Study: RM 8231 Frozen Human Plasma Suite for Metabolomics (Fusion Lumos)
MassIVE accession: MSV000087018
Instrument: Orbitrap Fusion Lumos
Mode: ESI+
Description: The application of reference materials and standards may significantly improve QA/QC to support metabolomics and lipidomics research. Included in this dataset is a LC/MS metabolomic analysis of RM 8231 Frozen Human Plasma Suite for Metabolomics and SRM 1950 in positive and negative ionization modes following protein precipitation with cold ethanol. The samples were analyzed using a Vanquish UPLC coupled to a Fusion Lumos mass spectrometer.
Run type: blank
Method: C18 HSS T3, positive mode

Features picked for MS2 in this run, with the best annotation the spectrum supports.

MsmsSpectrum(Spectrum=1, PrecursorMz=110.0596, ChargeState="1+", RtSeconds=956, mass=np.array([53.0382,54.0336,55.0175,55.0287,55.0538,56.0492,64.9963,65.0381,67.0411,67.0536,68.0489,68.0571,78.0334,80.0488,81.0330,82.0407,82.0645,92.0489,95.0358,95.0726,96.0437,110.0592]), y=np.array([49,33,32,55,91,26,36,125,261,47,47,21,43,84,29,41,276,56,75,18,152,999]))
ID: The ion is C6H8NO+. Estimated probability 1.00.
Assigned peaks: 110.0592 = precursor | 96.0437 = C5H6NO+ (loss of CH2) | 95.0358 = C5H5NO+• | 92.0489 = C6H6N+ (loss of H2O) | 82.0645 = C5H8N+ (loss of CO) | 81.0330 = C5H5O+ (loss of CH3N) | 80.0488 = C5H6N+ (loss of CH2O) | 78.0334 = C5H4N+ (loss of CH4O) | 68.0489 = C4H6N+ (loss of C2H2O) | 67.0536 = C5H7+ (loss of HNCO) | 65.0381 = C5H5+ (loss of CH3NO) | 56.0492 = C3H6N+ (loss of C3H2O) | 55.0538 = C4H7+ (loss of C2HNO) | 55.0175 = C3H3O+ (loss of C3H5N) | 54.0336 = C3H4N+ (loss of C3H4O) | 53.0382 = C4H5+ (loss of C2H3NO)

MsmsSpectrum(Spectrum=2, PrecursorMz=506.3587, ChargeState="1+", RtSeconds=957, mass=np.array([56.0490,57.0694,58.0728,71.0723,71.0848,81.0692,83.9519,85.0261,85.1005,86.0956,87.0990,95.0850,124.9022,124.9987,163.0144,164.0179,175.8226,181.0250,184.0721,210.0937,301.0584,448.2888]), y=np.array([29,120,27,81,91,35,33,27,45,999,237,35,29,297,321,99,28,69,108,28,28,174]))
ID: The ion is C26H53NO6P+. Estimated probability 0.97.
Assigned peaks: 184.0721 = C5H15NO4P+ | 181.0250 = C5H10O5P+ | 163.0144 = C5H8O4P+ | 124.9987 = C2H6O4P+ | 86.0956 = C5H12N+ | 85.1005 = C6H13+ | 71.0848 = C5H11+ | 57.0694 = C4H9+

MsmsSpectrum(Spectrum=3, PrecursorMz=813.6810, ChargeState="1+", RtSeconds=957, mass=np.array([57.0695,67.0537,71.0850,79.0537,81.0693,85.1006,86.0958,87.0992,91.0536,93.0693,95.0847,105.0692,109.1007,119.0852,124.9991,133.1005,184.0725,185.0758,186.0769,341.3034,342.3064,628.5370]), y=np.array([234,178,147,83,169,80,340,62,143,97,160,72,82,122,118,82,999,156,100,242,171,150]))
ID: SM 42:2;O2, C47H93N2O6P, [M+H]+; sphingomyelin by its class-specific fragments.
Assigned peaks: 628.5370 = C37H75NO4P+ | 341.3034 = C21H41O3+ | 184.0725 = C5H15NO4P+ | 133.1005 = C10H13+ | 124.9991 = C2H6O4P+ | 119.0852 = C9H11+ | 109.1007 = C8H13+ | 105.0692 = C8H9+ | 95.0847 = C7H11+ | 93.0693 = C7H9+ | 91.0536 = C7H7+ | 86.0958 = C5H12N+ | 85.1006 = C6H13+ | 81.0693 = C6H9+ | 79.0537 = C6H7+ | 71.0850 = C5H11+ | 67.0537 = C5H7+ | 57.0695 = C4H9+

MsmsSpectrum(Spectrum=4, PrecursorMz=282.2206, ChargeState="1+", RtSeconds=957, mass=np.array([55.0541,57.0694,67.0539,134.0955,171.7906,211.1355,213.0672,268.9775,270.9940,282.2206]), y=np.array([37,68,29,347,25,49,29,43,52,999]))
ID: The ion is C20H28N+. Estimated probability 1.00.
Assigned peaks: 282.2206 = precursor | 134.0955 = C9H12N+ | 67.0539 = C5H7+ | 57.0694 = C4H9+ | 55.0541 = C4H7+
Ranked candidates for C20H27N [M+H]+: DBDPA, CC(C)(C)c1ccc(Nc2ccc(C(C)(C)C)cc2)cc1: 0.05 | N-phenyl-4-(2,4,4-trimethylpentan-2-yl)aniline, CC(C)(C)CC(C)(C)c1ccc(Nc2ccccc2)cc1: 0.05 | other: 0.90

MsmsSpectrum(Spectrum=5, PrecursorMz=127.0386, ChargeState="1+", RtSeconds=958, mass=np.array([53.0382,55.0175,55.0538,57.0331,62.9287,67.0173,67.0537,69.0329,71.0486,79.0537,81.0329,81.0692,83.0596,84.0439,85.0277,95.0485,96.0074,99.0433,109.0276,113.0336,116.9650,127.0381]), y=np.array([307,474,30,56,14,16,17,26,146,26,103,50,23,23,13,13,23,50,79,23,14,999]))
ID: The ion is C6H7O3+. Estimated probability 0.99.
Assigned peaks: 127.0381 = precursor | 109.0276 = C6H5O2+ (loss of H2O) | 99.0433 = C5H7O2+ (loss of CO) | 81.0329 = C5H5O+ (loss of CH2O2) | 71.0486 = C4H7O+ (loss of C2O2) | 69.0329 = C4H5O+ (loss of C2H2O2) | 57.0331 = C3H5O+ (loss of C3H2O2) | 55.0538 = C4H7+ (loss of C2O3) | 55.0175 = C3H3O+ (loss of C3H4O2) | 53.0382 = C4H5+ (loss of C2H2O3)

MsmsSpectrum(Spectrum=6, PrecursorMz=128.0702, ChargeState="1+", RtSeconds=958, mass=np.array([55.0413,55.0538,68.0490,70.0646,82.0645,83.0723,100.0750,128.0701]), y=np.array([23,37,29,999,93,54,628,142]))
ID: The ion is C6H10NO2+. Estimated probability 0.99.
Assigned peaks: 128.0701 = precursor | 100.0750 = C5H10NO+ (loss of CO) | 82.0645 = C5H8N+ (loss of CH2O2) | 70.0646 = C4H8N+ (loss of C2H2O2)

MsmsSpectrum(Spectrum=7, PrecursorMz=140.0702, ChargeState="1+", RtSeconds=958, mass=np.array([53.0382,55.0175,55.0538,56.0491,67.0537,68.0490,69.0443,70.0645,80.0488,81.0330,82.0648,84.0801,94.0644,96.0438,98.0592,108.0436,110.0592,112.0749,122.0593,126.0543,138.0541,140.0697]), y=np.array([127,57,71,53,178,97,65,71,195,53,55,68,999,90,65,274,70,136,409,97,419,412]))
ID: The ion is C7H10NO2+. Estimated probability 1.00.
Assigned peaks: 140.0697 = precursor | 126.0543 = C6H8NO2+ (loss of CH2) | 122.0593 = C7H8NO+ (loss of H2O) | 112.0749 = C6H10NO+ (loss of CO) | 110.0592 = C6H8NO+ (loss of CH2O) | 108.0436 = C6H6NO+ (loss of CH4O) | 98.0592 = C5H8NO+ (loss of C2H2O) | 96.0438 = C5H6NO+ (loss of C2H4O) | 94.0644 = C6H8N+ (loss of CH2O2) | 84.0801 = C5H10N+ (loss of C2O2) | 82.0648 = C5H8N+ (loss of C2H2O2) | 81.0330 = C5H5O+ (loss of C2H5NO) | 80.0488 = C5H6N+ (loss of C2H4O2) | 70.0645 = C4H8N+ (loss of C3H2O2) | 68.0490 = C4H6N+ (loss of C3H4O2) | 67.0537 = C5H7+ (loss of C2H3NO2) | 56.0491 = C3H6N+ (loss of C4H4O2) | 55.0538 = C4H7+ (loss of C3H3NO2) | 55.0175 = C3H3O+ (loss of C4H7NO) | 53.0382 = C4H5+ (loss of C3H5NO2)
Ranked candidates: deferiprone, Cc1c(O)c(=O)ccn1C as [M+H]+: 0.07 | 5-(hydroxymethyl)-1-methylpyrrole-2-carbaldehyde, Cn1c(C=O)ccc1CO as [M+H]+: 0.06 | 1,4-dimethylpyridin-1-ium-2,3-diol, Cc1cc[n+](C)c(O)c1O as [M+H]+: 0.03 | other: 0.84

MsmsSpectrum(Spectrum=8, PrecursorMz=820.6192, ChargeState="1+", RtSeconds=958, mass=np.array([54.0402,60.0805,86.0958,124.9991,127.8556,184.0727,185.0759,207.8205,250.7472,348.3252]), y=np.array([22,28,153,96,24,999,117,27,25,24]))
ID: Level 3: PC O-40:6 | C48H86NO7P | [M+H]+.
Assigned peaks: 184.0727 = C5H15NO4P+ | 124.9991 = C2H6O4P+ | 86.0958 = C5H12N+

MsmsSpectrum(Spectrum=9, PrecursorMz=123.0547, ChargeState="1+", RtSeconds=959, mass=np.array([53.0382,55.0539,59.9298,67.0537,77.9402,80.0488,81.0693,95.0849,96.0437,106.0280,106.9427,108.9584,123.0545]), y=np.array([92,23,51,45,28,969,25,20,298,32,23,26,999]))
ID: [M+H]+, C6H6N2O, NC(=O)c1cccnc1, Nicotinamide [level 2].
Assigned peaks: 123.0545 = precursor | 106.0280 = C6H4NO+ (loss of NH3) | 96.0437 = C5H6NO+ (loss of HCN) | 80.0488 = C5H6N+ (loss of HNCO) | 53.0382 = C4H5+ (loss of C2H2N2O)

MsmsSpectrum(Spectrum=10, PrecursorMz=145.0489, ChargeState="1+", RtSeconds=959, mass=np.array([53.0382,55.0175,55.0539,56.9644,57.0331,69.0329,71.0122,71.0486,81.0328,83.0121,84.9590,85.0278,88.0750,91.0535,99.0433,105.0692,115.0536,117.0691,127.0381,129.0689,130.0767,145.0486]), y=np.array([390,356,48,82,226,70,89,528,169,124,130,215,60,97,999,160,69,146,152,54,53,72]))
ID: The ion is C6H9O4+. May be an in-source fragment. Estimated probability 1.00.
Assigned peaks: 145.0486 = precursor | 127.0381 = C6H7O3+ (loss of H2O) | 99.0433 = C5H7O2+ (loss of CH2O2) | 85.0278 = C4H5O2+ (loss of C2H4O2) | 83.0121 = C4H3O2+ (loss of C2H6O2) | 81.0328 = C5H5O+ (loss of CH2O2 + H2O) | 71.0486 = C4H7O+ (loss of C2H2O3) | 71.0122 = C3H3O2+ (loss of C3H6O2) | 69.0329 = C4H5O+ (loss of C2H4O3) | 57.0331 = C3H5O+ (loss of C3H4O3) | 55.0539 = C4H7+ (loss of C2H2O4) | 55.0175 = C3H3O+ (loss of C3H6O3) | 53.0382 = C4H5+ (loss of C2H4O4)

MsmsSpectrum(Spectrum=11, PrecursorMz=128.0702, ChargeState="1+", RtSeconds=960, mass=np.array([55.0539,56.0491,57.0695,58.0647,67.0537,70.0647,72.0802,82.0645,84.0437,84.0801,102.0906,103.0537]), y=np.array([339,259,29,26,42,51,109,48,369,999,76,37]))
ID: The ion is C6H10NO2+. Estimated probability 0.99.
Assigned peaks: 84.0801 = C5H10N+ (loss of CO2) | 84.0437 = C4H6NO+ (loss of C2H4O) | 82.0645 = C5H8N+ (loss of CH2O2) | 72.0802 = C4H10N+ (loss of C2O2) | 70.0647 = C4H8N+ (loss of C2H2O2) | 67.0537 = C5H7+ (loss of CH3NO2) | 56.0491 = C3H6N+ (loss of C3H4O2) | 55.0539 = C4H7+ (loss of C2H3NO2)

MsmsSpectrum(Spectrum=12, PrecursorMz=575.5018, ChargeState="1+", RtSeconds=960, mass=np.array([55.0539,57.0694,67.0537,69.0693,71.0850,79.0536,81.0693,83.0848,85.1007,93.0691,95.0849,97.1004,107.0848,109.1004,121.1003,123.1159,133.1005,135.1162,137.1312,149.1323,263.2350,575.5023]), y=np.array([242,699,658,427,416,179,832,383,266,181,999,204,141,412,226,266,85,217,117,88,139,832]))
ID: Likely formula C37H68O5 ([M+H-H2O]+, ion C37H67O4+). Likely class: Glycerolipids. Estimated probability 0.94.
Assigned peaks: 575.5023 = precursor | 263.2350 = C18H31O+ | 149.1323 = C11H17+ | 137.1312 = C10H17+ | 135.1162 = C10H15+ | 133.1005 = C10H13+ | 123.1159 = C9H15+ | 121.1003 = C9H13+ | 109.1004 = C8H13+ | 107.0848 = C8H11+ | 97.1004 = C7H13+ | 95.0849 = C7H11+ | 93.0691 = C7H9+ | 85.1007 = C6H13+ | 83.0848 = C6H11+ | 81.0693 = C6H9+ | 79.0536 = C6H7+ | 71.0850 = C5H11+ | 69.0693 = C5H9+ | 67.0537 = C5H7+ | 57.0694 = C4H9+ | 55.0539 = C4H7+

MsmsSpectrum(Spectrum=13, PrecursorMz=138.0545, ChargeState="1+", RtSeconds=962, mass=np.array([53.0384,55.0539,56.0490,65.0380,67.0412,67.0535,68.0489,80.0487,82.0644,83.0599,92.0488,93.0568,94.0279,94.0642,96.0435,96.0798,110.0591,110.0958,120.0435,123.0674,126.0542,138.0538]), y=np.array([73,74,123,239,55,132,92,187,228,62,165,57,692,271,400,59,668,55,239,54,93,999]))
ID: The ion is C7H8NO2+. Estimated probability 0.99.
Assigned peaks: 138.0538 = precursor | 120.0435 = C7H6NO+ (loss of H2O) | 110.0591 = C6H8NO+ (loss of CO) | 96.0435 = C5H6NO+ (loss of C2H2O) | 94.0642 = C6H8N+ (loss of CO2) | 94.0279 = C5H4NO+ (loss of C2H4O) | 92.0488 = C6H6N+ (loss of CH2O2) | 82.0644 = C5H8N+ (loss of C2O2) | 80.0487 = C5H6N+ (loss of C2H2O2) | 68.0489 = C4H6N+ (loss of C3H2O2) | 67.0535 = C5H7+ (loss of C2HNO2) | 65.0380 = C5H5+ (loss of C2H3NO2) | 56.0490 = C3H6N+ (loss of C4H2O2) | 55.0539 = C4H7+ (loss of C3HNO2) | 53.0384 = C4H5+ (loss of C3H3NO2)

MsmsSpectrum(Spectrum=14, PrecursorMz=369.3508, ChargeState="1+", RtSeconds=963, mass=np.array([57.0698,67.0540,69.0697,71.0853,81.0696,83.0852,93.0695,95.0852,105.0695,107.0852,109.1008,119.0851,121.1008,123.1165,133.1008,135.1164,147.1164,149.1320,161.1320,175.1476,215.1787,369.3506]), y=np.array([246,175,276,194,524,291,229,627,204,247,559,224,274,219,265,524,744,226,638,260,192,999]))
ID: The ion is C27H45+. Estimated probability 1.00.
Assigned peaks: 369.3506 = precursor | 215.1787 = C16H23+ | 175.1476 = C13H19+ | 161.1320 = C12H17+ | 149.1320 = C11H17+ | 147.1164 = C11H15+ | 135.1164 = C10H15+ | 133.1008 = C10H13+ | 123.1165 = C9H15+ | 121.1008 = C9H13+ | 119.0851 = C9H11+ | 109.1008 = C8H13+ | 107.0852 = C8H11+ | 105.0695 = C8H9+ | 95.0852 = C7H11+ | 93.0695 = C7H9+ | 83.0852 = C6H11+ | 81.0696 = C6H9+ | 71.0853 = C5H11+ | 69.0697 = C5H9+ | 67.0540 = C5H7+ | 57.0698 = C4H9+
Ranked candidates: Cholestan-3-One, CC(C)CCCC(C)C1CCC2C3CCC4CC(=O)CCC4(C)C3CCC12C as [M+H-H2O]+: 0.18 | 5-beta-cholestan-3-beta,6-beta-diol, CC(C)CCCC(C)C1CCC2C3CC(O)C4CC(O)CCC4(C)C3CCC12C as [M+H-2H2O]+: 0.07 | 5beta-cholestane-3alpha,7alpha-diol, CC(C)CCCC(C)C1CCC2C3C(O)CC4CC(O)CCC4(C)C3CCC12C as [M+H-2H2O]+: 0.06 | 5alpha-Hydroxycholesterol, CC(C)CCCC(C)C1CCC2C3CCC4(O)CC(O)CCC4(C)C3CCC12C as [M+H-2H2O]+: 0.06 | CC(C)CCCC(C)C1CCC2C3CCC4CC(O)CC(O)C4(C)C3CCC12C as [M+H-2H2O]+: 0.05 | other: 0.58

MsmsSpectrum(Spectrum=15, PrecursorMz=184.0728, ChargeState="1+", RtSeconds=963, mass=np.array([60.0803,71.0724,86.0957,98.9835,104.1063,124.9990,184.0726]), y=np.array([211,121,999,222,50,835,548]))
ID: The ion is C5H15NO4P+. May be an in-source fragment. Estimated probability 1.00.
Assigned peaks: 184.0726 = precursor | 124.9990 = C2H6O4P+ (loss of C3H9N) | 104.1063 = C5H14NO+ (loss of HPO3) | 98.9835 = H4O4P+ (loss of C5H11N) | 86.0957 = C5H12N+ (loss of H3PO4) | 60.0803 = C3H10N+

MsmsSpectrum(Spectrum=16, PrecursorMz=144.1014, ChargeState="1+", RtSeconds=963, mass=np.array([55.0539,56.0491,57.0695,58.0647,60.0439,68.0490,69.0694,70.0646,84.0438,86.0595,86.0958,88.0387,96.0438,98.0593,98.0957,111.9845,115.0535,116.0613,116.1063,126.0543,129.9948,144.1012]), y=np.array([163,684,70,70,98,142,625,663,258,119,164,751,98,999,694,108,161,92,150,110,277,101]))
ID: The ion is C7H14NO2+. Estimated probability 0.99.
Assigned peaks: 144.1012 = precursor | 116.1063 = C6H14NO+ (loss of CO) | 98.0957 = C6H12N+ (loss of CH2O2) | 98.0593 = C5H8NO+ (loss of C2H6O) | 96.0438 = C5H6NO+ (loss of C2H8O) | 88.0387 = C3H6NO2+ (loss of C4H8) | 86.0958 = C5H12N+ (loss of C2H2O2) | 86.0595 = C4H8NO+ (loss of C3H6O) | 84.0438 = C4H6NO+ (loss of C3H8O) | 70.0646 = C4H8N+ (loss of C3H6O2) | 69.0694 = C5H9+ (loss of C2H5NO2) | 68.0490 = C4H6N+ (loss of C3H8O2) | 60.0439 = C2H6NO+ (loss of C5H8O) | 58.0647 = C3H8N+ (loss of C4H6O2) | 57.0695 = C4H9+ (loss of C3H5NO2) | 56.0491 = C3H6N+ (loss of C4H8O2) | 55.0539 = C4H7+ (loss of C3H7NO2)

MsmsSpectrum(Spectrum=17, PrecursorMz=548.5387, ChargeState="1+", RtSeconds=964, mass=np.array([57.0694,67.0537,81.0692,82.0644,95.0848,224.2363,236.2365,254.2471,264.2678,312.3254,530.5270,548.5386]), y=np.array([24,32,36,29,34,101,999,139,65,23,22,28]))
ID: Lipid Cer 36:1;O2 (C36H71NO3, [M+H-H2O]+); chains and positions are not fixed. Estimated probability 0.95.
Assigned peaks: 548.5386 = precursor | 236.2365 = C16H30N+ | 224.2363 = C15H30N+

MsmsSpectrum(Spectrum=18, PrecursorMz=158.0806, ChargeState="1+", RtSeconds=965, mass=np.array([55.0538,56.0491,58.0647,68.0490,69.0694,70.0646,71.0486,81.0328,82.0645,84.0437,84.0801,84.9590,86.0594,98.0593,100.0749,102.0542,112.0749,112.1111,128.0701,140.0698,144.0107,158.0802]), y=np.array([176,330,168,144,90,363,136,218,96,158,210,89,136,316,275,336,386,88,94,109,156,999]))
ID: The ion is C7H12NO3+. Estimated probability 0.99.
Assigned peaks: 158.0802 = precursor | 140.0698 = C7H10NO2+ (loss of H2O) | 128.0701 = C6H10NO2+ (loss of CH2O) | 112.0749 = C6H10NO+ (loss of CH2O2) | 102.0542 = C4H8NO2+ (loss of C3H4O) | 100.0749 = C5H10NO+ (loss of C2H2O2) | 98.0593 = C5H8NO+ (loss of C2H4O2) | 86.0594 = C4H8NO+ (loss of C3H4O2) | 84.0801 = C5H10N+ (loss of C2H2O3) | 84.0437 = C4H6NO+ (loss of C3H6O2) | 82.0645 = C5H8N+ (loss of C2H4O3) | 81.0328 = C5H5O+ (loss of C2H7NO2) | 71.0486 = C4H7O+ (loss of C3H5NO2) | 70.0646 = C4H8N+ (loss of C3H4O3) | 69.0694 = C5H9+ (loss of C2H3NO3) | 68.0490 = C4H6N+ (loss of C3H6O3) | 58.0647 = C3H8N+ | 56.0491 = C3H6N+ | 55.0538 = C4H7+

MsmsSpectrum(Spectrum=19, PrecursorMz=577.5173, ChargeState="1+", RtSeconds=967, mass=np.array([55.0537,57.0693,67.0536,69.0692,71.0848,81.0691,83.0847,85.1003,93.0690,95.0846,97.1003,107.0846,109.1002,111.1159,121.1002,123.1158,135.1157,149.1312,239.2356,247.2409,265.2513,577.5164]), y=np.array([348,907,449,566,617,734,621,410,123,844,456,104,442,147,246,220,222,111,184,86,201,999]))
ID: The ion is C37H69O4+. Estimated probability 1.00.
Assigned peaks: 577.5164 = precursor | 265.2513 = C18H33O+ | 247.2409 = C18H31+ | 239.2356 = C16H31O+ | 149.1312 = C11H17+ | 135.1157 = C10H15+ | 123.1158 = C9H15+ | 121.1002 = C9H13+ | 111.1159 = C8H15+ | 109.1002 = C8H13+ | 107.0846 = C8H11+ | 97.1003 = C7H13+ | 95.0846 = C7H11+ | 93.0690 = C7H9+ | 85.1003 = C6H13+ | 83.0847 = C6H11+ | 81.0691 = C6H9+ | 71.0848 = C5H11+ | 69.0692 = C5H9+ | 67.0536 = C5H7+ | 57.0693 = C4H9+ | 55.0537 = C4H7+

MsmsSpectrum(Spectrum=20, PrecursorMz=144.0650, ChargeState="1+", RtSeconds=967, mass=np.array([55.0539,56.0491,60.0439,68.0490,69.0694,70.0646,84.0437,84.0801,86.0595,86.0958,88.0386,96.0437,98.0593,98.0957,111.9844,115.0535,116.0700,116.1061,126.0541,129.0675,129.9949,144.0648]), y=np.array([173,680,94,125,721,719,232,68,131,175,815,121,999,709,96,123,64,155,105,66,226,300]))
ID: The ion is C6H10NO3+. Estimated probability 0.98.
Assigned peaks: 144.0648 = precursor | 126.0541 = C6H8NO2+ (loss of H2O) | 116.0700 = C5H10NO2+ (loss of CO) | 98.0593 = C5H8NO+ (loss of CH2O2) | 96.0437 = C5H6NO+ (loss of CH4O2) | 88.0386 = C3H6NO2+ (loss of C3H4O) | 86.0595 = C4H8NO+ (loss of C2H2O2) | 84.0437 = C4H6NO+ (loss of C2H4O2) | 70.0646 = C4H8N+ (loss of C2H2O3) | 69.0694 = C5H9+ (loss of CHNO3) | 68.0490 = C4H6N+ (loss of C2H4O3) | 60.0439 = C2H6NO+ (loss of C4H4O2) | 56.0491 = C3H6N+ (loss of C3H4O3) | 55.0539 = C4H7+ (loss of C2H3NO3)

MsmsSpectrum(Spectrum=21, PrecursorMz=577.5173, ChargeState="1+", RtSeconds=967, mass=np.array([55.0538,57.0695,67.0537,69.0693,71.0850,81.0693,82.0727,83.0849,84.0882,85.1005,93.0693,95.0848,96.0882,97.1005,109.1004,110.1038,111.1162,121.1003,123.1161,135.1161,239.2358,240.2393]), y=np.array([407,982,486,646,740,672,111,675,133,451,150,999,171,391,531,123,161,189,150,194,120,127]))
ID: The ion is C37H69O4+. Estimated probability 1.00.
Assigned peaks: 239.2358 = C16H31O+ | 135.1161 = C10H15+ | 123.1161 = C9H15+ | 121.1003 = C9H13+ | 111.1162 = C8H15+ | 109.1004 = C8H13+ | 97.1005 = C7H13+ | 95.0848 = C7H11+ | 93.0693 = C7H9+ | 85.1005 = C6H13+ | 83.0849 = C6H11+ | 81.0693 = C6H9+ | 71.0850 = C5H11+ | 69.0693 = C5H9+ | 67.0537 = C5H7+ | 57.0695 = C4H9+ | 55.0538 = C4H7+

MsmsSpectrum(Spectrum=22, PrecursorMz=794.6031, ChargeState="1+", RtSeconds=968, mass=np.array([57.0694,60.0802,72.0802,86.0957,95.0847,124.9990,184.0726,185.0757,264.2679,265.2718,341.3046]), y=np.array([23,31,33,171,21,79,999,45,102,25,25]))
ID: ether phosphatidylcholine; PC O-38:5; C46H84NO7P; [M+H]+.
Assigned peaks: 184.0726 = C5H15NO4P+ | 124.9990 = C2H6O4P+ | 86.0957 = C5H12N+

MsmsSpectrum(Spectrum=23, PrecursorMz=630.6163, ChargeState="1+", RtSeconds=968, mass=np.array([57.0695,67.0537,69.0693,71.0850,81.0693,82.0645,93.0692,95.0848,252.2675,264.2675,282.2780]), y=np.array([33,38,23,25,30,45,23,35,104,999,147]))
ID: ceramide; Cer 18:1;O2/24:1; C42H81NO3; [M+H-H2O]+.
Assigned peaks: 282.2780 = C18H36NO+ | 264.2675 = C18H34N+ | 252.2675 = C17H34N+ | 82.0645 = C5H8N+

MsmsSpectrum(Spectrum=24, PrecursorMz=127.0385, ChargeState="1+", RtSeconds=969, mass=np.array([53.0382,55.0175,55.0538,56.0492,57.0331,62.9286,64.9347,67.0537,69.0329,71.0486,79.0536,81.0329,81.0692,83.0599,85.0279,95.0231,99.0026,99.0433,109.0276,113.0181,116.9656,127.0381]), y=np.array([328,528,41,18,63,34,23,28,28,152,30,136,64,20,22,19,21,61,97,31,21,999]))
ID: The ion is C6H7O3+. Estimated probability 0.99.
Assigned peaks: 127.0381 = precursor | 109.0276 = C6H5O2+ (loss of H2O) | 99.0433 = C5H7O2+ (loss of CO) | 85.0279 = C4H5O2+ (loss of C2H2O) | 81.0329 = C5H5O+ (loss of CH2O2) | 71.0486 = C4H7O+ (loss of C2O2) | 69.0329 = C4H5O+ (loss of C2H2O2) | 57.0331 = C3H5O+ (loss of C3H2O2) | 55.0538 = C4H7+ (loss of C2O3) | 55.0175 = C3H3O+ (loss of C3H4O2) | 53.0382 = C4H5+ (loss of C2H2O3)

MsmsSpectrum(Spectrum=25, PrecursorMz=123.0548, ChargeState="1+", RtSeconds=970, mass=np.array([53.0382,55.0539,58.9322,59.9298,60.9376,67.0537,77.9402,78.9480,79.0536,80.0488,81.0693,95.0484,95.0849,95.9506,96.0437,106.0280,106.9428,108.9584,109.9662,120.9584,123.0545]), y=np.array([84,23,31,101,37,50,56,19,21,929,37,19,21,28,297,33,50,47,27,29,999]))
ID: Best structure, with high confidence: Nicotinamide, NC(=O)c1cccnc1 (C6H6N2O, [M+H]+). Estimated probability 0.97.
Assigned peaks: 123.0545 = precursor | 96.0437 = C5H6NO+ (loss of HCN) | 80.0488 = C5H6N+ (loss of HNCO) | 67.0537 = C5H7+ (loss of CN2O) | 53.0382 = C4H5+ (loss of C2H2N2O)
Ranked candidates for C6H6N2O [M+H]+: Nicotinamide, NC(=O)c1cccnc1: 0.97 | other: 0.03
